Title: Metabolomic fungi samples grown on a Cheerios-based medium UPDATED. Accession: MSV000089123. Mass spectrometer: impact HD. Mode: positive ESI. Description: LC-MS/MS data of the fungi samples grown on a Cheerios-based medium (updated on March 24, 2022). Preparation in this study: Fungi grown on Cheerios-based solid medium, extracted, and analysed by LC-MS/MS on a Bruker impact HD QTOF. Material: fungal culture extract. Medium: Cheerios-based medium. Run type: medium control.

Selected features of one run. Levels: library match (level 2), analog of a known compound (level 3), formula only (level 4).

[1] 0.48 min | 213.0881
78.049   12; 90.048   6; 91.055   10; 102.049   10; 117.058   12 <C8H7N+•>;
118.042   14 <C8H6O+•>; 118.066   24 <C8H8N+ (loss of CH5NO4)>; 119.073   89 <C8H9N+•>; 120.076   14; 130.066   39;
131.051   17; 131.073   16; 132.057   35; 148.037   18; 148.065   26 <C8H8N2O+•>;
151.064   11 <C8H9NO2+•>; 165.067   100 <C8H9N2O2+ (loss of CH4O2)>; 166.069   13
Which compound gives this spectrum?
Level 3: C9H12N2O4 | [M+H]+ | NC(CO)C(O)c1ccc([N+](=O)[O-])cc1 or isomer

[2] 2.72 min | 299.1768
97.064   8; 99.046   6; 121.105   5; 123.081   9 <C8H11O+>; 145.050   7;
154.068   7; 159.065   5; 167.073   7 <C12H9N+•>; 168.083   14 <C12H10N+>; 192.079   5;
193.091   6 <C14H11N+•>; 196.109   17; 198.130   8; 202.110   13 <C12H14N2O+•>; 208.112   32 <C15H14N+ (loss of C3H9NO2)>;
216.124   7; 239.155   24 <C16H19N2+ (loss of C2H4O2)>; 299.176   100 <C18H23N2O2+ (precursor)>
Best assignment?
The ion is C18H23N2O2+. Estimated probability 0.96.

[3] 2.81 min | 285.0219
65.039   3 <C5H5+>; 92.050   71 <C6H6N+ from *c1ccc(N)cc1>; 93.053   3; 108.045   100 <C6H6NO+>; 109.048   6;
110.060   7 <C6H8NO+>; 120.055   4 <C6H6N3+>; 130.018   11 <C4H5ClN3+ from *Nc1ccc(Cl)nn1>; 156.012   81 <C6H6NO2S+ from *S(=O)(=O)c1ccc(N)cc1>; 157.014   5
What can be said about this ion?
C10H9ClN4O2S, seen as [M+H]+. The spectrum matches Sulfachloropyridazine, Nc1ccc(S(=O)(=O)Nc2ccc(Cl)nn2)cc1 (MSI level 2).

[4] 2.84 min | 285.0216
92.050   61 <C6H6N+ from *c1ccc(N)cc1>; 108.045   100 <C6H6NO+>; 109.049   4; 110.060   14 <C6H8NO+>; 123.081   4;
130.018   13 <C4H5ClN3+ from *Nc1ccc(Cl)nn1>; 156.012   57 <C6H6NO2S+ from *S(=O)(=O)c1ccc(N)cc1>; 157.015   5
What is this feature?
[M+H]+ of Sulfachloropyridazine (C10H9ClN4O2S); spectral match. Nc1ccc(S(=O)(=O)Nc2ccc(Cl)nn2)cc1

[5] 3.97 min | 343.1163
79.056   3; 93.071   2 <C7H9+>; 95.089   2; 99.047   4; 109.102   6 <C8H13+>;
111.081   2 <C7H11O+>; 123.081   3 <C8H11O+>; 127.076   3 <C7H11O2+>; 133.103   2; 135.081   2 <C9H11O+>;
137.095   2 <C7H14NaO+>; 155.111   2; 163.074   3 <C8H12NaO2+>; 181.087   2 <C10H13O3+>; 209.078   3;
229.048   30 <C11H10NaO4+>; 230.049   4; 343.117   100 <C17H20NaO6+ (precursor)>
What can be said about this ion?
mycophenolic acid, COc1c(C)c2c(c(O)c1CC=C(C)CCC(=O)O)C(=O)OC2 or a close isomer (C17H20O6, [M+Na]+). Class: Isocoumarans. Estimated probability 0.99.
Candidates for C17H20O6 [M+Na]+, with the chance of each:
- mycophenolic acid, COc1c(C)c2c(c(O)c1CC=C(C)CCC(=O)O)C(=O)OC2, p=0.42
- COc1c(C)c2c(c(O)c1CCC1(C)CCC(=O)O1)C(=O)OC2, p=0.14
- COc1c(C)c2c(c(O)c1CC=C(C)CCC(=O)O)CC(=O)O2, p=0.10
- COc1c(C)c2c(c3c1CCC(C)(CCC(=O)O)O3)C(=O)OC2, p=0.05
- C=C(O)C(O)CC=CCc1c(O)c2c(c(C)c1OC)COC2=O, p=0.05
- other, p=0.24
